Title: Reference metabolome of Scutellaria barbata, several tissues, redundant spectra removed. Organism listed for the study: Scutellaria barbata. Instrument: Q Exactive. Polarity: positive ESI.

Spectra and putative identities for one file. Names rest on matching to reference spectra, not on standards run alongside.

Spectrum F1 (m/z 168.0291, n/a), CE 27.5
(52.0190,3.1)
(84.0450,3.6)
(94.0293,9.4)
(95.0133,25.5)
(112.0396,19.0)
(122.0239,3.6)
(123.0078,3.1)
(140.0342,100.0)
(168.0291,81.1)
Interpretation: C7H5NO4, [M+H]+: 2,6-Pyridinedicarboxylic acid or an isomer (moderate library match). O=C(O)c1cccc(C(=O)O)n1.
Peaks:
  168.0291: C7H6NO4+ precursor
  140.0342: C6H6NO3+ (CO lost)
  122.0239: C6H4NO2+ (CH2O2 lost)
  112.0396: C5H6NO2+ (C2O2 lost)
  94.0293: C5H4NO+ (C2H2O3 lost)

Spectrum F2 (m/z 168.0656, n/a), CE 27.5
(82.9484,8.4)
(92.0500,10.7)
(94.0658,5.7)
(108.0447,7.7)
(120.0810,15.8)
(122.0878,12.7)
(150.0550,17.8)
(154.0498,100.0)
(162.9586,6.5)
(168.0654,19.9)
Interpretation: Likely formula C8H9NO3 ([M+H]+, ion C8H10NO3+).
Peaks:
  168.0654: C8H10NO3+ precursor
  154.0498: C7H8NO3+ (CH2 lost)
  150.0550: C8H8NO2+ (H2O lost)
  108.0447: C6H6NO+ (C2H4O2 lost)
  94.0658: C6H8N+ (C2H2O3 lost)
  92.0500: C6H6N+ (C2H4O3 lost)

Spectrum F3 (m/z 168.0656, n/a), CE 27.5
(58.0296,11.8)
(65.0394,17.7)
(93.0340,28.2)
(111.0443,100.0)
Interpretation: Likely formula C8H9NO3 ([M+H]+, ion C8H10NO3+).
Peaks:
  111.0443: C6H7O2+ (C2H3NO lost)
  93.0340: C6H5O+ (C2H5NO2 lost)
  65.0394: C5H5+
  58.0296: C2H4NO+
Candidates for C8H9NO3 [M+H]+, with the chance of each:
  (2-hydroxyphenyl) N-methylcarbamate, CNC(=O)Oc1ccccc1O, p=0.44
  none of these, p=0.56

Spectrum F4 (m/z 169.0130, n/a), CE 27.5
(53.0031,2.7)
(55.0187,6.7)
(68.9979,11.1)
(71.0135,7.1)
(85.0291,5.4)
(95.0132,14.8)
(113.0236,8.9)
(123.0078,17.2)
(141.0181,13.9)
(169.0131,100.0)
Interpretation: Ion formula C7H5O5+; adduct and structure open.
Peaks:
  169.0131: C7H5O5+ precursor
  141.0181: C6H5O4+ (CO lost)
  113.0236: C5H5O3+ (C2O2 lost)
  95.0132: C5H3O2+ (C2H2O3 lost)
  85.0291: C4H5O2+ (C3O3 lost)
  71.0135: C3H3O2+ (C4H2O3 lost)
  68.9979: C3HO2+
  55.0187: C3H3O+
  53.0031: C3HO+

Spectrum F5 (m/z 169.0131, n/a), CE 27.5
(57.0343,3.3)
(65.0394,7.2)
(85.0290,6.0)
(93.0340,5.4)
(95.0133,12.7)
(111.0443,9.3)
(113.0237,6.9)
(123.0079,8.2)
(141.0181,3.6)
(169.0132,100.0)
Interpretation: Ion formula C7H5O5+; adduct and structure open.
Peaks:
  169.0132: C7H5O5+ precursor
  141.0181: C6H5O4+ (CO lost)
  113.0237: C5H5O3+ (C2O2 lost)
  95.0133: C5H3O2+ (C2H2O3 lost)
  85.0290: C4H5O2+ (C3O3 lost)

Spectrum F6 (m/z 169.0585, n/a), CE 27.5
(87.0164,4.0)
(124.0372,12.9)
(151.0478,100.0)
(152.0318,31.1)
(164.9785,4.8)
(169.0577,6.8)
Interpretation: [M+Na]+ of C5H10N2O3: Glutamine, NC(=O)CCC(N)C(=O)O. Likely class: Carboxylic acids and derivatives.
Peaks:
  169.0577: C5H10N2NaO3+ precursor
  152.0318: C5H7NNaO3+ (NH3 lost)
  151.0478: C5H8N2NaO2+ (H2O lost)
  124.0372: C4H7NNaO2+ (CH3NO lost)
Candidates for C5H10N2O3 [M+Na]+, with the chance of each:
  Glutamine, NC(=O)CCC(N)C(=O)O, p=0.94
  none of these, p=0.06

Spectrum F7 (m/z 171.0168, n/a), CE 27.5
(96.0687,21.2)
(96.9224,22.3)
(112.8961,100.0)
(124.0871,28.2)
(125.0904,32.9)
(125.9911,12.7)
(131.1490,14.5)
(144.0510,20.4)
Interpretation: No annotation.

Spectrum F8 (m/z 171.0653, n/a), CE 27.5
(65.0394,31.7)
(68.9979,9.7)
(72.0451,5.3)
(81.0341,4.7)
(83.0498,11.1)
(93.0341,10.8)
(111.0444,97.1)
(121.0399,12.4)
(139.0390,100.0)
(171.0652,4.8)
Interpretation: Likely formula C8H10O4 ([M+H]+, ion C8H11O4+).
Peaks:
  171.0652: C8H11O4+ precursor
  139.0390: C7H7O3+ (CH4O lost)
  111.0444: C6H7O2+ (C2H4O2 lost)
  93.0341: C6H5O+ (C2H6O3 lost)
  83.0498: C5H7O+ (C3H4O3 lost)
  81.0341: C5H5O+ (C3H6O3 lost)
  68.9979: C3HO2+
  65.0394: C5H5+
